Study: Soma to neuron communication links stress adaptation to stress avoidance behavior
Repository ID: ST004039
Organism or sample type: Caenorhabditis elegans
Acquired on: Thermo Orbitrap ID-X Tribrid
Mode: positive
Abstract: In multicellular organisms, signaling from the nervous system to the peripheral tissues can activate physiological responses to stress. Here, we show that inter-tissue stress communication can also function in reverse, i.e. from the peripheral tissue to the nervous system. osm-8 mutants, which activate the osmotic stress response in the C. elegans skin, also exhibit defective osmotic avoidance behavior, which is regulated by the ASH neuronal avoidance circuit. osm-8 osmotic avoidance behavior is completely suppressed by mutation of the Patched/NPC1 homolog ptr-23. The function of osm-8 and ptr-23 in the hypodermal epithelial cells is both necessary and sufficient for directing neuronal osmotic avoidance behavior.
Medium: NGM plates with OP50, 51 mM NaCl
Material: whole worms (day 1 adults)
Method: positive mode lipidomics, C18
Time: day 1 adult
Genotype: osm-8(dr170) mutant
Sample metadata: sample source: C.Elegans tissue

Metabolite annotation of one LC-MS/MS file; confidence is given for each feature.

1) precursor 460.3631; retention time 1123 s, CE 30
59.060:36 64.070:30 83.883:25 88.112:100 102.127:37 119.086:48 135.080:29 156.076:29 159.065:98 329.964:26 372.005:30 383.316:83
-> The ion is C25H50NO6+.
Peak assignments: 119.086: C9H11+; 135.080: C9H11O+; 159.065: C7H11O4+; 383.316: C23H43O4+ (C2H7NO2 lost)

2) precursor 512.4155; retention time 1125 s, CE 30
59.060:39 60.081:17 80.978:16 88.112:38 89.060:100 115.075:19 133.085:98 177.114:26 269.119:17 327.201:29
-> The ion is C26H58NO8+. Class: Organooxygen compounds.
Peak assignments: 89.060: C4H9O2+; 115.075: C6H11O2+; 133.085: C6H13O3+; 177.114: C11H15NO+•; 327.201: C14H31O8+ (C12H27N lost)

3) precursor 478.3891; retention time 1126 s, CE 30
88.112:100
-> The ion is C29H52NO4+. Class: Steroids and steroid derivatives.
Peak assignments: 88.112: C5H14N+

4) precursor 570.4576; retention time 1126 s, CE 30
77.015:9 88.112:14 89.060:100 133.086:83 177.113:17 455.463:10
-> Likely formula C29H60O9 ([M+NH4]+, ion C29H64NO9+). Class: Organooxygen compounds.
Structure candidates for C29H60O9 [M+NH4]+, most likely first: 0.26 CCCCCCCCCCCC(C)OCCOCCOCCOCCOCCOCCOCCOCCO; 0.14 CCCCCCCCCCCCCOCCOCCOCCOCCOCCOCCOCCOCCO; 0.04 CCCCCCCCCCC(CC)OCCOCCOCCOCCOCCOCCOCCOCCO (in silico); 0.03 CCCCCCC(CCCCCC)OCCOCCOCCOCCOCCOCCOCCOCCO (in silico); 0.53 something else
Peak assignments: 89.060: C4H9O2+; 133.086: C6H13O3+; 177.113: C8H17O4+

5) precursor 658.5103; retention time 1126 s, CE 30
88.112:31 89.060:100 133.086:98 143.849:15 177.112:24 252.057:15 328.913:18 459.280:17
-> The ion is C33H72NO11+. Class: Organooxygen compounds.
Peak assignments: 89.060: C4H9O2+; 133.086: C6H13O3+; 177.112: C8H17O4+; 459.280: C20H43O11+ (C13H29N lost)

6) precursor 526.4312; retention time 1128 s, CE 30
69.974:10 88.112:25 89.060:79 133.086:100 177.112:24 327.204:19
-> The ion is C27H60NO8+. Class: Organooxygen compounds.

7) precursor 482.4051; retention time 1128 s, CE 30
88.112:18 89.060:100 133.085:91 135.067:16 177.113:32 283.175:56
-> Likely formula C25H52O7 ([M+NH4]+, ion C25H56NO7+). Class: Organooxygen compounds.
Structure candidates for C25H52O7 [M+NH4]+, most likely first: 0.28 CCCCCCCCCCCCCOCCOCCOCCOCCOCCOCCO; 0.06 CCCCCCCCCCCC(C)OCCOCCOCCOCCOCCOCCO (in silico); 0.66 something else
Peak assignments: 283.175: C12H27O7+ (C13H29N lost)

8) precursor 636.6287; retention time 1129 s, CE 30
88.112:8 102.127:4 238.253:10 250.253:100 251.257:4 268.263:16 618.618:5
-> Likely formula C41H81NO3 ([M+H]+, ion C41H82NO3+). Class: Sphingolipids.
Peak assignments: 88.112: C5H14N+; 238.253: C16H32N+; 250.253: C17H32N+; 268.263: C17H34NO+; 618.618: C41H80NO2+ (H2O lost)

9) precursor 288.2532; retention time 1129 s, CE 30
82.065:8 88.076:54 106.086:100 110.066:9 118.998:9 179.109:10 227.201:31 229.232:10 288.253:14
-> [M+H]+ of C16H33NO3: Lauryl diethanolamide, CCCCCCCCCCCC(=O)N(CCO)CCO, or an isomer much like it. Class: Fatty Acyls.
Structure candidates for C16H33NO3 [M+H]+, most likely first: 0.16 Lauryl diethanolamide, CCCCCCCCCCCC(=O)N(CCO)CCO; 0.84 something else
Peak assignments: 82.065: C5H8N+; 88.076: C4H10NO+; 106.086: C4H12NO2+ (C12H22O lost); 227.201: C14H27O2+ (C2H7NO lost); 288.253: C16H34NO3+ precursor

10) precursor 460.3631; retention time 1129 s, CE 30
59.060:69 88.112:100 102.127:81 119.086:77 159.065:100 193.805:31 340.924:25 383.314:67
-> The ion is C25H50NO6+.
Peak assignments: 119.086: C9H11+; 159.065: C7H11O4+; 383.314: C23H43O4+ (C2H7NO2 lost)

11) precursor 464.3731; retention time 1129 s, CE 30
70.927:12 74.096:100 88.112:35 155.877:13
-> The ion is C28H50NO4+.
Peak assignments: 74.096: C4H12N+; 88.112: C5H14N+

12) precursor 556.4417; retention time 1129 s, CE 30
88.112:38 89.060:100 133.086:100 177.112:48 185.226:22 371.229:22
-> The ion is C28H62NO9+. Class: Organooxygen compounds.
Peak assignments: 89.060: C4H9O2+; 133.086: C6H13O3+; 177.112: C8H17O4+; 185.226: C13H29+

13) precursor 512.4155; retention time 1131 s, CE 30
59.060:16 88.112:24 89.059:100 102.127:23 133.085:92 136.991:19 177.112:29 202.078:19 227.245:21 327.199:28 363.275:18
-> The ion is C26H58NO8+. Class: Organooxygen compounds.
Peak assignments: 89.059: C4H9O2+; 133.085: C6H13O3+; 177.112: C8H17O4+

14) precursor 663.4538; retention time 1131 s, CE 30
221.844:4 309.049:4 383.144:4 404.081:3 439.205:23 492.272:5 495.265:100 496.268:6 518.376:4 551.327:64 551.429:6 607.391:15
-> Neutral formula C42H63O4P ([M+H]+); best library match Tris(2,4-di-tert-butylphenyl)phosphate, SMILES c1(C(C)(C)C)cc(C(C)(C)C)ccc1OP(=O)(Oc1ccc(C(C)(C)C)cc1C(C)(C)C)Oc1ccc(C(C)(C)C)cc1C(C)(C)C. (Organic phosphoric acids and derivatives).
Peak assignments: 495.265: C30H40O4P+ (C12H24 lost); 551.327: C34H48O4P+ (C8H16 lost); 607.391: C38H56O4P+ (C4H8 lost)

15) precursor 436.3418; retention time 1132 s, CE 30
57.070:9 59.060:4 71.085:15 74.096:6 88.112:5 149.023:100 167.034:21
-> Likely formula C26H42O4 ([M+NH4]+, ion C26H46NO4+). Class: Benzene and substituted derivatives.
Peak assignments: 57.070: C4H9+; 71.085: C5H11+; 149.023: C8H5O3+; 167.034: C8H7O4+

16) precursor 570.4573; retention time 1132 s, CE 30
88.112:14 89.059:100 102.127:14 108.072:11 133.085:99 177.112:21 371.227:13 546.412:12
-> Likely formula C29H60O9 ([M+NH4]+, ion C29H64NO9+). Class: Organooxygen compounds.
Structure candidates for C29H60O9 [M+NH4]+, most likely first: 0.26 CCCCCCCCCCCC(C)OCCOCCOCCOCCOCCOCCOCCOCCO; 0.14 CCCCCCCCCCCCCOCCOCCOCCOCCOCCOCCOCCOCCO; 0.04 CCCCCCCCCCC(CC)OCCOCCOCCOCCOCCOCCOCCOCCO (in silico); 0.03 CCCCCCC(CCCCCC)OCCOCCOCCOCCOCCOCCOCCOCCO (in silico); 0.53 something else
Peak assignments: 89.059: C4H9O2+; 133.085: C6H13O3+; 177.112: C8H17O4+; 371.227: C16H35O9+ (C13H29N lost)

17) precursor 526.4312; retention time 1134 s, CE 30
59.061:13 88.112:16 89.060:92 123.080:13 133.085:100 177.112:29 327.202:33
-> Likely formula C27H56O8 ([M+NH4]+, ion C27H60NO8+). Class: Organooxygen compounds.
Structure candidates for C27H56O8 [M+NH4]+, most likely first: 0.19 CCCCCCCCCCCCCOCCOCCOCCOCCOCCOCCOCCO; 0.10 CCCCCCCCCCCC(C)OCCOCCOCCOCCOCCOCCOCCO (in silico); 0.71 something else
Peak assignments: 123.080: C8H11O+; 327.202: C14H31O8+ (C13H29N lost)

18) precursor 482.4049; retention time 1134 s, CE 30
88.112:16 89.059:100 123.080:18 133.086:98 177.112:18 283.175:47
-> Likely formula C25H52O7 ([M+NH4]+, ion C25H56NO7+). Class: Organooxygen compounds.
Structure candidates for C25H52O7 [M+NH4]+, most likely first: 0.28 CCCCCCCCCCCCCOCCOCCOCCOCCOCCOCCO; 0.06 CCCCCCCCCCCC(C)OCCOCCOCCOCCOCCOCCO (in silico); 0.66 something else
Peak assignments: 123.080: C8H11O+; 283.175: C12H27O7+ (C13H29N lost)

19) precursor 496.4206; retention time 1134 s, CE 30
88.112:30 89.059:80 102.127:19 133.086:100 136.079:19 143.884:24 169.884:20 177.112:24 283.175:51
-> The ion is C26H58NO7+.
Peak assignments: 283.175: C12H27O7+

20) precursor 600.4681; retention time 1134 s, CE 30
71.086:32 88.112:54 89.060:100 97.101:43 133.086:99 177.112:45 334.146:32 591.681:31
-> The ion is C30H66NO10+. Class: Organooxygen compounds.
Peak assignments: 71.086: C5H11+; 89.060: C4H9O2+; 97.101: C7H13+; 133.086: C6H13O3+; 177.112: C8H17O4+

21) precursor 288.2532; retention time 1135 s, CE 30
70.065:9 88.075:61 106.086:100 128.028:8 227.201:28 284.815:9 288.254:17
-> [M+H]+ of C16H33NO3: Lauryl diethanolamide, CCCCCCCCCCCC(=O)N(CCO)CCO, or an isomer much like it. Class: Fatty Acyls.
Structure candidates for C16H33NO3 [M+H]+, most likely first: 0.16 Lauryl diethanolamide, CCCCCCCCCCCC(=O)N(CCO)CCO; 0.84 something else
Peak assignments: 70.065: C4H8N+; 88.075: C4H10NO+; 106.086: C4H12NO2+ (C12H22O lost); 227.201: C14H27O2+ (C2H7NO lost); 288.254: C16H34NO3+ precursor

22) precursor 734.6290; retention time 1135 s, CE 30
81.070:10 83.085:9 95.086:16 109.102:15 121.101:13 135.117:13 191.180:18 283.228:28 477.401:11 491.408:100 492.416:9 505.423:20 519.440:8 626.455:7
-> Lipid: TG 42:3 (C45H80O6, [M+NH4]+).
Peak assignments: 81.070: C6H9+; 83.085: C6H11+; 95.086: C7H11+; 109.102: C8H13+; 121.101: C9H13+; 135.117: C10H15+; 491.408: C31H55O4+; 505.423: C32H57O4+; 519.440: C33H59O4+

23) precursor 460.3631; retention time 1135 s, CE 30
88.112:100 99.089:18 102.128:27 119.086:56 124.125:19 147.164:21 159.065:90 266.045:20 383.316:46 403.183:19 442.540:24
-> The ion is C25H50NO6+.
Peak assignments: 119.086: C9H11+; 159.065: C7H11O4+

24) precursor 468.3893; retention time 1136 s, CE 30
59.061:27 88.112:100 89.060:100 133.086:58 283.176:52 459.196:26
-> The ion is C24H54NO7+. Class: Organooxygen compounds.

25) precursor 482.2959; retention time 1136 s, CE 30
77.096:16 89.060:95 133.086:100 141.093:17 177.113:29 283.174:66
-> The ion is C22H44NO10+.
Peak assignments: 89.060: C4H9O2+; 133.086: C6H13O3+; 177.113: C8H17O4+; 283.174: C12H27O7+ (C10H17NO3 lost)

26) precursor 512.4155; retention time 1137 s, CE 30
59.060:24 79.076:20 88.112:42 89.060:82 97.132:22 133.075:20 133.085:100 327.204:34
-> The ion is C26H58NO8+. Class: Organooxygen compounds.
Peak assignments: 89.060: C4H9O2+; 133.085: C6H13O3+

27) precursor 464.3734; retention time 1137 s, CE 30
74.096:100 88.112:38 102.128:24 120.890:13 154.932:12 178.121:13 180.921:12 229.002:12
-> The ion is C28H50NO4+.
Peak assignments: 74.096: C4H12N+; 88.112: C5H14N+; 102.128: C6H16N+

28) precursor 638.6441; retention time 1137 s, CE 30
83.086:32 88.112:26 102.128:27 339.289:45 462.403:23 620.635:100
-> Likely formula C41H83NO3 ([M+H]+, ion C41H84NO3+). Class: Sphingolipids.
Peak assignments: 83.086: C6H11+; 88.112: C5H14N+; 102.128: C6H16N+; 339.289: C21H39O3+; 620.635: C41H82NO2+ (H2O lost)

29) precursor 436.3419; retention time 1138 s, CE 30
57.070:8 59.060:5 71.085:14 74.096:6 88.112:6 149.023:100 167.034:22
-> Likely formula C26H42O4 ([M+NH4]+, ion C26H46NO4+). Class: Benzene and substituted derivatives.
Peak assignments: 57.070: C4H9+; 71.085: C5H11+; 149.023: C8H5O3+; 167.034: C8H7O4+

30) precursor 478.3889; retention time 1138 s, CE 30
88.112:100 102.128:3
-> The ion is C29H52NO4+.
Peak assignments: 88.112: C5H14N+
